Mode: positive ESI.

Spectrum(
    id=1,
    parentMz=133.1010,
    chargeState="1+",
    data={55.055: (47, "C4H7+"), 67.054: 39, 79.054: (41, "C6H7+"), 91.054: (413, "C7H7+"), 92.057: 22, 105.070: (999, "C8H9+"), 106.073: 52, 131.085: 49, 133.101: (793, "C10H13+ (precursor)")}
)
Composition C10H13+; not identified further. May be an in-source fragment. Estimated probability 1.00. RT 192 s.

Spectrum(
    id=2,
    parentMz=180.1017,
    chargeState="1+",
    data={56.965: 18, 79.055: (13, "C6H7+"), 80.981: 11, 81.070: (20, "C6H9+"), 91.910: 14, 93.070: (17, "C7H9+"), 105.070: (21, "C8H9+"), 110.096: (31, "C7H12N+"), 119.086: (57, "C9H11+"), 120.081: (186, "C8H10N+"), 121.065: (18, "C8H9O+"), 121.088: (88, "C8H11N+•"), 121.101: (26, "C9H13+"), 133.100: 26, 134.097: (18, "C9H12N+"), 135.080: (18, "C9H11O+"), 136.112: (29, "C9H14N+"), 137.096: (18, "C9H13O+"), 138.091: (153, "C8H12NO+"), 156.970: 15, 162.091: (67, "C10H12NO+"), 180.102: (999, "C10H14NO2+ (precursor)")}
)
Composition C10H14NO2+; not identified further. Estimated probability 0.99. RT 188 s.

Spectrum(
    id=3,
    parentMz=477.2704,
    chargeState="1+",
    data={70.065: (46, "C4H8N+"), 71.042: 30, 84.081: (52, "C5H10N+"), 86.096: (124, "C5H12N+"), 96.995: 38, 101.071: (47, "C4H9N2O+"), 116.071: (659, "C5H10NO2+"), 120.081: (664, "C8H10N+"), 174.079: 44, 187.144: (999, "C9H19N2O2+"), 215.139: (510, "C10H19N2O3+"), 263.139: (534, "C14H19N2O3+"), 293.712: 45}
)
Likely formula C24H36N4O6 ([M+H]+, ion C24H37N4O6+). Likely class: Polypeptides. Estimated probability 0.98. RT 187 s.
Candidates for C24H36N4O6 [M+H]+, with the chance of each: CCC(C)C(NC(=O)C(N)C(C)O)C(=O)NC(Cc1ccccc1)C(=O)N1CCCC1C(=O)O (in silico), p=19% | CC(C)CC(NC(=O)C(N)C(C)O)C(=O)NC(Cc1ccccc1)C(=O)N1CCCC1C(=O)O (in silico), p=3% | something else, p=78%

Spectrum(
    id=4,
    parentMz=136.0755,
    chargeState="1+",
    data={53.039: (39, "C4H5+"), 55.018: (25, "C3H3O+"), 65.039: (22, "C5H5+"), 67.055: (118, "C5H7+"), 79.054: (175, "C6H7+"), 81.070: (151, "C6H9+"), 91.054: (320, "C7H7+"), 93.070: (149, "C7H9+"), 95.049: (24, "C6H7O+"), 95.086: 40, 105.070: 19, 106.914: 20, 107.049: (29, "C7H7O+"), 107.086: 135, 108.081: (38, "C7H10N+"), 109.076: 21, 114.928: 17, 118.065: (24, "C8H8N+"), 126.055: 97, 136.076: (999, "C8H10NO+ (precursor)")}
)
Composition C8H10NO+; not identified further. Estimated probability 1.00. RT 188 s.

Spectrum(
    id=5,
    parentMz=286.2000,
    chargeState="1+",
    data={84.081: (42, "C5H10N+"), 91.913: 44, 130.085: 22, 145.101: 23, 170.853: 22, 222.186: (112, "C14H24NO+"), 240.196: (999, "C14H26NO2+"), 241.198: 111, 286.201: (408, "C15H28NO4+ (precursor)")}
)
Composition C15H28NO4+; not identified further. Likely class: Carboxylic acids and derivatives. Estimated probability 0.98. RT 193 s.

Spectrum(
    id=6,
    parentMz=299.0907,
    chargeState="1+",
    data={119.049: (56, "C8H7O+"), 123.044: (63, "C7H7O2+"), 156.113: 59, 161.060: (49, "C10H9O2+"), 189.054: (51, "C11H9O3+"), 239.071: 75, 253.086: (77, "C16H13O3+"), 266.057: (219, "C16H10O4+•"), 281.080: (704, "C17H13O4+"), 282.082: 56, 296.782: 36, 299.090: (999, "C17H15O5+ (precursor)")}
)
Likely formula C17H14O5 ([M+H]+, ion C17H15O5+). Estimated probability 0.90. RT 190 s.

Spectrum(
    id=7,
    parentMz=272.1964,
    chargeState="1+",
    data={81.070: (15, "C6H9+"), 83.086: (18, "C6H11+"), 87.044: (79, "C4H7O2+"), 90.938: 12, 91.912: 14, 95.086: (18, "C7H11+"), 100.112: (225, "C6H14N+"), 105.070: (25, "C8H9+"), 109.100: (16, "C8H13+"), 121.101: (20, "C9H13+"), 125.107: (23, "C7H13N2+"), 131.086: (26, "C10H11+"), 133.064: (12, "C9H9O+"), 143.085: (15, "C11H11+"), 146.092: (29, "C5H12N3O2+"), 159.080: 30, 161.134: 14, 175.112: (13, "C12H15O+"), 225.163: 16, 228.171: (21, "C11H22N3O2+"), 243.174: 31, 244.177: 26, 253.194: 19, 254.186: (226, "C13H24N3O2+"), 272.196: (999, "C13H26N3O3+ (precursor)")}
)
Tentative composition C13H26N3O3+. Estimated probability 0.82. RT 194 s.

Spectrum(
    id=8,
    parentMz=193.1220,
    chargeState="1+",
    data={55.054: 38, 58.066: 274, 67.055: (53, "C5H7+"), 71.049: (41, "C4H7O+"), 79.054: (41, "C6H7+"), 81.034: (237, "C5H5O+"), 81.070: (62, "C6H9+"), 83.086: (59, "C6H11+"), 91.054: (84, "C7H7+"), 93.070: (59, "C7H9+"), 95.049: (245, "C6H7O+"), 95.086: (51, "C7H11+"), 105.070: (207, "C8H9+"), 107.049: (83, "C7H7O+"), 109.064: 40, 111.968: 51, 119.085: (95, "C9H11+"), 131.085: (51, "C10H11+"), 133.065: (89, "C9H9O+"), 133.101: (420, "C10H13+"), 134.105: 40, 135.044: (999, "C8H7O2+"), 145.858: 40, 147.080: (68, "C10H11O+"), 147.117: (243, "C11H15+"), 148.931: 39, 149.096: (53, "C10H13O+"), 151.075: (87, "C9H11O2+"), 157.101: (75, "C12H13+"), 175.112: (203, "C12H15O+"), 193.122: (315, "C12H17O2+ (precursor)")}
)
Composition C12H17O2+; not identified further. Estimated probability 1.00. RT 191 s.

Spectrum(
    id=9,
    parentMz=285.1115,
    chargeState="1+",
    data={84.081: 38, 95.049: 38, 105.069: (46, "C8H9+"), 106.960: 29, 107.049: (326, "C7H7O+"), 119.085: (52, "C9H11+"), 121.028: (50, "C7H5O2+"), 121.064: (443, "C8H9O+"), 133.101: 30, 145.065: (286, "C10H9O+"), 147.081: (173, "C10H11O+"), 151.167: 28, 173.058: 35, 199.075: (497, "C13H11O2+"), 199.144: 32, 221.096: (61, "C16H13O+"), 225.053: 32, 225.090: (44, "C15H13O2+"), 231.080: 40, 239.107: (203, "C16H15O2+"), 239.145: 28, 239.179: 110, 249.091: (228, "C17H13O2+"), 267.101: (999, "C17H15O3+"), 268.104: 44, 269.261: 32, 285.110: (153, "C17H17O4+ (precursor)")}
)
Likely formula C17H16O4 ([M+H]+, ion C17H17O4+). Estimated probability 0.96. RT 189 s.

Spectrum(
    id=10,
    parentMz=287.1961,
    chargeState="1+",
    data={56.934: 26, 80.039: 26, 81.034: (55, "C5H5O+"), 83.086: (27, "C6H11+"), 84.081: (31, "C5H10N+"), 105.955: 25, 125.059: (34, "C7H9O2+"), 133.100: (32, "C10H13+"), 147.117: (37, "C11H15+"), 148.075: (33, "C9H10NO+"), 163.112: (35, "C11H15O+"), 177.091: (41, "C11H13O2+"), 193.123: (115, "C12H17O2+"), 196.133: (41, "C11H18NO2+"), 210.149: (48, "C12H20NO2+"), 219.149: (123, "C13H19N2O+"), 220.133: (55, "C13H18NO2+"), 228.798: 29, 238.143: (52, "C13H20NO3+"), 251.176: (45, "C14H23N2O2+"), 269.158: 46, 269.186: (322, "C14H25N2O3+"), 287.196: (999, "C14H27N2O4+ (precursor)")}
)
Tentative composition C14H27N2O4+. Estimated probability 0.85. RT 185 s.
Candidates for C14H26N2O4 [M+H]+, with the chance of each: CC(=O)NCCCCC1CC(O)C2C(O)C(O)CN2C1, p=19% | CC(C)NC(=O)CC1CC2OC(CN(C)C)C(O)C2O1, p=9% | something else, p=72%

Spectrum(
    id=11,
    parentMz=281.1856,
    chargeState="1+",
    data={74.919: 42, 82.065: (283, "C5H8N+"), 84.081: (972, "C5H10N+"), 119.086: (54, "C9H11+"), 217.170: (999, "C14H21N2+"), 235.180: (729, "C14H23N2O+"), 281.187: (473, "C15H25N2O3+ (precursor)")}
)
Tentative composition C15H25N2O3+. Estimated probability 0.62. RT 182 s.

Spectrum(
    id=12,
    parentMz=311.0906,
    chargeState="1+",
    data={107.049: (87, "C7H7O+"), 123.044: 22, 145.065: 28, 210.067: 37, 211.075: (91, "C14H11O2+"), 219.080: (54, "C16H11O+"), 221.096: 36, 231.080: 33, 237.091: (67, "C16H13O2+"), 247.075: (999, "C17H11O2+"), 248.078: 119, 249.090: (53, "C17H13O2+"), 265.085: (167, "C17H13O3+"), 293.081: 25, 311.091: (872, "C18H15O5+ (precursor)")}
)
Likely formula C18H14O5 ([M+H]+, ion C18H15O5+). Estimated probability 0.97. RT 192 s.

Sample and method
Source: Mus musculus
Mass spectrometer: Q Exactive
Study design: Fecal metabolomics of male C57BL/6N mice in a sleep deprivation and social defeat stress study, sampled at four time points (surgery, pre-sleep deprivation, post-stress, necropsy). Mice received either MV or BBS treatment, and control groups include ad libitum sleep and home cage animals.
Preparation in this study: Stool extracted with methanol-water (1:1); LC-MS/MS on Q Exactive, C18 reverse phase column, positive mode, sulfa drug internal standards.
This injection: latitude and longitude as deposited: 42.06 N, 87.67 W; strain: C57BL/6N; method: C18 reverse phase, positive mode, Q Exactive; extract: methanol-water (1:1); treatment: BBS (control); material: stool; sleep: ad libitum; time: post stress
Data set: ONR Primary - Stool
Keywords: sleep, GNPS, ONR, Stool, Metabolomics
MassIVE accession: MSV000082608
